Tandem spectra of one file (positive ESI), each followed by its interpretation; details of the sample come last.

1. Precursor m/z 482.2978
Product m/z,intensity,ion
70.065,1000,C4H8N+
72.081,64,C4H10N+
86.096,64,C5H12N+
127.087,549,C6H11N2O+
155.081,343,C7H11N2O2+
181.097,40,
183.149,739,C10H19N2O+
211.144,153,C11H19N2O2+
215.139,633,C10H19N2O3+
226.155,34,
254.150,31,
255.134,48,C12H19N2O4+
268.166,151,C13H22N3O3+
272.161,690,C12H22N3O4+
366.109,50,
385.245,31,
395.229,100,C19H31N4O5+ loss of C4H9NO
482.297,171,C23H40N5O6+ precursor
Annotation: C23H40N5O6+; most likely C23H39N5O6 as [M+H]+. No structure assigned. (p = 0.96). Observed at 3.6 min.
Structure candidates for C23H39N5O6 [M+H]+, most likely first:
9% CC(C)CC(NC(=O)C1CCCN1)C(=O)NCC(=O)N1CCCC1C(=O)NC(C(=O)O)C(C)C (in silico)
7% CCC(C)C(NC(=O)C1CCCN1)C(=O)NCC(=O)N1CCCC1C(=O)NC(C(=O)O)C(C)C (in silico)
84% something else

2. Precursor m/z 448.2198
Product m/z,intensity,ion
70.065,1000,C4H8N+
116.071,37,
120.081,249,C8H10N+
127.087,389,C6H11N2O+
155.082,166,C7H11N2O2+
217.134,249,C13H17N2O+
223.108,62,C11H15N2O3+
226.119,38,
245.129,55,C14H17N2O2+
263.139,161,C14H19N2O3+
302.150,41,C16H20N3O3+
320.161,177,C16H22N3O4+
345.192,35,
Annotation: C21H30N5O6+; most likely C21H29N5O6 as [M+H]+. No structure assigned. (p = 0.99). Observed at 3.4 min.

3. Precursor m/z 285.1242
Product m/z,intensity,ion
70.065,1000,C4H8N+
114.055,782,C5H8NO2+
126.055,31,
130.065,354,C9H8N+
144.081,356,C10H10N+
170.060,497,C11H8NO+
172.076,94,C11H10NO+
Annotation: Ion formula C16H17N2O3+; adduct and structure open. (p = 0.99). Observed at 3.5 min.
Structure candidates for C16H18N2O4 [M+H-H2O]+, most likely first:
13% O=C(O)C1CCCN1C(=O)C(O)Cc1c[nH]c2ccccc12 (in silico)
87% something else

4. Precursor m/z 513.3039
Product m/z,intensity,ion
70.065,473,C4H8N+
72.081,99,C4H10N+
86.096,83,C5H12N+
127.087,310,C6H11N2O+
129.102,185,C6H13N2O+
143.118,50,C7H15N2O+
155.082,211,C7H11N2O2+
157.097,49,C7H13N2O2+
183.150,97,C10H19N2O+
215.140,49,C10H19N2O3+
228.135,35,
229.155,1000,C11H21N2O3+
268.166,58,C13H22N3O3+
285.157,37,
286.177,312,C13H24N3O4+
343.199,102,C15H27N4O5+
357.214,100,C16H29N4O5+
513.304,41,C23H41N6O7+ precursor
Annotation: C23H41N6O7+; most likely C23H40N6O7 as [M+H]+. No structure assigned. (p = 0.98). Observed at 3.5 min.

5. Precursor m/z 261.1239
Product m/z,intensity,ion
68.049,59,
86.060,276,
114.055,214,C5H8NO2+
120.081,1000,C8H10N+
170.069,59,
261.125,76,C14H17N2O3+ precursor
Annotation: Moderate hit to cyclo(Phe-4-Hyp), O=C1NC(Cc2ccccc2)C(=O)N2CC(O)CC12; C14H16N2O3 as [M+H]+. The formula is firmer than the structure. Ambiguous: cyclo(-L-Phe-D-6-Hyp) (O=C1C(Cc2ccccc2)NC(=O)C2(O)CCCN12) fits too. Observed at 3.6 min.

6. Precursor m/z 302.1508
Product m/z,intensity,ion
70.065,540,C4H8N+
86.060,60,C4H8NO+
114.055,336,C5H8NO2+
116.071,251,C5H10NO2+
120.081,294,C8H10N+
125.071,58,C6H9N2O+
130.065,173,C9H8N+
132.081,344,C9H10N+
144.081,178,C10H10N+
159.092,1000,C10H11N2+
170.060,227,C11H8NO+
171.077,36,
172.076,49,C11H10NO+
261.124,71,C14H17N2O3+ loss of C2H3N
285.124,64,C16H17N2O3+ loss of NH3
Annotation: Ion formula C16H20N3O3+; adduct and structure open. Likely class: Carboxylic acids and derivatives. (p = 1.00). Observed at 3.6 min.

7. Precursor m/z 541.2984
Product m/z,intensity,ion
86.096,99,C5H12N+
127.086,595,C6H11N2O+
136.076,228,C8H10NO+
155.081,322,C7H11N2O2+
169.133,340,C9H17N2O+
197.129,163,C10H17N2O2+
220.108,73,C11H14N3O2+
229.155,1000,C11H21N2O3+
238.119,114,C11H16N3O3+
256.130,121,C11H18N3O4+
284.161,90,C13H22N3O4+
286.177,296,C13H24N3O4+
295.141,108,C13H19N4O4+
313.151,90,C13H21N4O5+
345.146,116,
369.213,63,C17H29N4O5+
428.260,68,
541.294,134,C24H41N6O8+ precursor
Annotation: C24H41N6O8+; most likely C24H40N6O8 as [M+H]+. No structure assigned. (p = 0.94). Observed at 3.4 min.

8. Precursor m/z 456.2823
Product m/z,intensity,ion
70.065,1000,C4H8N+
71.068,199,
72.081,168,C4H10N+
86.096,219,C5H12N+
87.100,53,
127.087,782,C6H11N2O+
128.090,281,
143.118,190,C7H15N2O+
144.121,76,
155.082,396,C7H11N2O2+
156.085,182,
183.150,175,C10H19N2O+
184.153,142,
213.124,102,C10H17N2O3+
229.155,504,C11H21N2O3+
230.158,525,
286.177,408,C13H24N3O4+
287.180,608,
Annotation: C21H38N5O6+; most likely C21H37N5O6 as [M+H]+. No structure assigned. (p = 0.94). Observed at 3.5 min.

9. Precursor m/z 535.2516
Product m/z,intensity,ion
101.071,74,C4H9N2O+
127.087,184,C6H11N2O+
129.066,38,
155.081,101,C7H11N2O2+
188.107,37,
224.103,31,
255.109,56,C10H15N4O4+
263.139,1000,C14H19N2O3+
320.160,158,C16H22N3O4+
407.192,58,C19H27N4O6+
Annotation: C24H35N6O8+; most likely C24H34N6O8 as [M+H]+. No structure assigned. (p = 0.99). Observed at 3.5 min.

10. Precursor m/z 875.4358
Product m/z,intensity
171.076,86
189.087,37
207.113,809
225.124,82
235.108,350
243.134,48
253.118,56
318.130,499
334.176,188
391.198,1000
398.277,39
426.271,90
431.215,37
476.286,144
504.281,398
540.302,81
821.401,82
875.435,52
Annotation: No annotation. Observed at 3.6 min.

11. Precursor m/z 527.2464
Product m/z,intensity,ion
86.060,599,C4H8NO+
86.096,312,C5H12N+
143.082,348,C6H11N2O2+
154.123,258,C9H16NO+
169.134,148,C9H17N2O+
171.077,1000,C7H11N2O3+
183.077,139,C8H11N2O3+
188.103,421,C7H14N3O3+
197.129,99,C10H17N2O2+
211.144,191,C11H19N2O2+
214.119,102,C9H16N3O3+
242.114,897,C10H16N3O4+
311.136,204,C13H19N4O5+
357.141,654,C14H21N4O7+
414.163,229,C16H24N5O8+
425.203,109,C19H29N4O7+
499.251,571,C21H35N6O8+ loss of CO
527.245,231,C22H35N6O9+ precursor
Annotation: C22H35N6O9+; most likely C22H34N6O9 as [M+H]+. No structure assigned. (p = 0.97). Observed at 3.4 min.

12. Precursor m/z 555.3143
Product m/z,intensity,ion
72.081,182,C4H10N+
86.096,204,C5H12N+
127.087,885,C6H11N2O+
132.066,421,C5H10NO3+
155.081,550,C7H11N2O2+
169.134,336,C9H17N2O+
183.149,247,C10H19N2O+
195.149,235,C11H19N2O+
223.145,173,C12H19N2O2+
226.155,180,C11H20N3O2+
229.155,1000,C11H21N2O3+
236.140,157,C12H18N3O2+
254.150,243,C12H20N3O3+
260.125,156,C10H18N3O5+
311.172,287,C14H23N4O4+
327.130,174,C13H19N4O6+
396.261,615,C19H34N5O4+
424.256,594,C20H34N5O5+
Annotation: C25H43N6O8+; most likely C25H42N6O8 as [M+H]+. No structure assigned. Likely class: Polypeptides. (p = 0.96). Observed at 3.5 min.

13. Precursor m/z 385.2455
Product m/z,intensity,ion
70.065,1000,C4H8N+
71.069,264,
72.081,132,C4H10N+
73.084,31,
127.087,267,C6H11N2O+
128.090,124,
155.082,116,C7H11N2O2+
156.085,61,
229.155,370,C11H21N2O3+
230.158,526,
286.177,43,C13H24N3O4+ loss of C5H9NO
287.180,108,
Annotation: C18H33N4O5+; most likely C18H32N4O5 as [M+H]+. No structure assigned. (p = 1.00). Observed at 3.6 min.

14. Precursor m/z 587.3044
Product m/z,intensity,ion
86.096,1000,C5H12N+
127.050,196,C5H7N2O2+
132.066,641,C5H10NO3+
143.118,442,C7H15N2O+
145.061,157,C5H9N2O3+
171.113,125,C8H15N2O2+
211.181,464,C12H23N2O+
239.176,142,C13H23N2O2+
241.119,206,C11H17N2O4+
245.150,198,
258.145,199,C11H20N3O4+
286.141,262,C12H20N3O5+
315.167,243,C13H23N4O5+
343.162,332,C14H23N4O6+
354.203,117,C17H28N3O5+
410.241,184,C19H32N5O5+
428.251,558,
456.245,503,C20H34N5O7+
Annotation: C25H43N6O10+; most likely C25H42N6O10 as [M+H]+. No structure assigned. (p = 1.00). Observed at 3.4 min.

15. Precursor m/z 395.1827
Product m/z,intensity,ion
70.065,91,C4H8N+
114.055,92,C5H8NO2+
116.071,353,C5H10NO2+
120.081,181,C8H10N+
130.065,68,C9H8N+
132.081,93,C9H10N+
144.081,65,C10H10N+
171.081,118,C12H11O+
198.092,401,C13H12NO+
200.107,116,C13H14NO+
212.092,61,C10H14NO4+
216.102,142,C13H14NO2+
234.113,1000,C13H16NO3+
244.097,86,C14H14NO3+
252.123,64,C13H18NO4+
263.139,161,C14H19N2O3+
341.150,380,C19H21N2O4+ loss of 3 H2O
359.160,290,C19H23N2O5+ loss of 2 H2O
Annotation: C19H27N2O7+; most likely C19H26N2O7 as [M+H]+. No structure assigned. (p = 0.97). Observed at 3.5 min.

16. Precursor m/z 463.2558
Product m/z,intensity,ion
70.065,406,C4H8N+
86.060,1000,C4H8NO+
108.044,100,C6H6NO+
150.091,226,C9H12NO+
164.107,69,C10H14NO+
171.076,68,C7H11N2O3+
205.097,475,C11H13N2O2+
207.113,611,C11H15N2O2+
215.139,180,C10H19N2O3+
221.129,249,C12H17N2O2+
229.155,426,C11H21N2O3+
233.092,139,C12H13N2O3+
235.108,505,C12H15N2O3+
249.124,182,C13H17N2O3+
260.124,117,C10H18N3O5+
350.171,136,C17H24N3O5+
364.187,258,C18H26N3O5+ loss of C5H9NO
463.254,83,C23H35N4O6+ precursor
Annotation: Ion formula C23H35N4O6+; adduct and structure open. (p = 0.94). Observed at 3.4 min.

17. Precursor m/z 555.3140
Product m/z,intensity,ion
72.081,220,C4H10N+
86.096,144,C5H12N+
127.087,1000,C6H11N2O+
132.066,579,C5H10NO3+
155.082,623,C7H11N2O2+
169.134,488,C9H17N2O+
172.108,157,C7H14N3O2+
195.149,323,C11H19N2O+
223.145,252,C12H19N2O2+
226.155,259,C11H20N3O2+
236.140,210,C12H18N3O2+
254.150,398,C12H20N3O3+
283.177,154,C13H23N4O3+
311.172,345,C14H23N4O4+
322.213,163,C17H28N3O3+
396.261,935,
424.256,895,C20H34N5O5+
555.313,168,C25H43N6O8+ precursor
Annotation: C25H43N6O8+; most likely C25H42N6O8 as [M+H]+. No structure assigned. (p = 0.98). Observed at 3.4 min.

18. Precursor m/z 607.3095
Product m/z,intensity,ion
86.096,105,C5H12N+
110.071,71,C5H8N3+
127.087,258,C6H11N2O+
136.076,33,
143.118,153,C7H15N2O+
155.082,144,C7H11N2O2+
171.113,33,
205.097,40,
229.155,66,C11H21N2O3+
254.150,33,
263.139,97,C14H19N2O3+
279.134,1000,
283.177,32,
311.172,76,C14H23N4O4+
336.155,276,C16H22N3O5+
379.175,35,
437.203,103,C20H29N4O7+
607.314,103,C28H43N6O9+ precursor
Annotation: C28H43N6O9+; most likely C28H42N6O9 as [M+H]+. No structure assigned. Likely class: Polypeptides. (p = 0.99). Observed at 3.6 min.

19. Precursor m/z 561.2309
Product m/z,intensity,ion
86.060,532,C4H8NO+
120.081,518,C8H10N+
127.086,578,C6H11N2O+
143.081,327,C6H11N2O2+
155.081,309,C7H11N2O2+
171.076,1000,C7H11N2O3+
188.104,517,
224.103,136,C10H14N3O3+
242.114,845,C10H16N3O4+
260.124,112,C10H18N3O5+
263.139,894,C14H19N2O3+
299.135,147,C12H19N4O5+
311.135,124,
320.160,183,C16H22N3O4+
357.140,276,C14H21N4O7+
391.161,106,C18H23N4O6+
414.162,224,C16H24N5O8+
533.233,197,
Annotation: C25H33N6O9+; most likely C25H32N6O9 as [M+H]+. No structure assigned. (p = 0.93). Observed at 3.5 min.
Structure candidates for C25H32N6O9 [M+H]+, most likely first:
22% CC1NC(=O)CNC(=O)C2CC(O)CN2C(=O)C(Cc2ccccc2)NC(=O)CNC(=O)C(CC(=O)O)NC1=O (in silico)
78% something else

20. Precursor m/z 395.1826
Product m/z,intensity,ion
70.065,123,C4H8N+
114.055,100,C5H8NO2+
116.071,375,C5H10NO2+
120.081,206,C8H10N+
130.065,78,C9H8N+
132.081,103,C9H10N+
144.081,71,C10H10N+
171.081,133,C12H11O+
198.092,394,C13H12NO+
200.107,120,C13H14NO+
212.092,60,C10H14NO4+
216.103,136,C13H14NO2+
234.113,1000,C13H16NO3+
244.098,90,C14H14NO3+
252.124,66,C13H18NO4+
263.140,155,C14H19N2O3+
341.150,271,C19H21N2O4+ loss of 3 H2O
359.161,229,C19H23N2O5+ loss of 2 H2O
Annotation: C19H27N2O7+; most likely C19H26N2O7 as [M+H]+. No structure assigned. (p = 0.96). Observed at 3.4 min.

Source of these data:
Organism: Burkholderia
MS platform: Orbitrap ID-X
Study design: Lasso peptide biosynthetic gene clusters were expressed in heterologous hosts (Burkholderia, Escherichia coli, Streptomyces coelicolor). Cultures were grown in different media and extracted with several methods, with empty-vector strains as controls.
Extract: butanol
Method: Orbitrap ID-X LC-MS/MS
Medium: 2S4G
Project: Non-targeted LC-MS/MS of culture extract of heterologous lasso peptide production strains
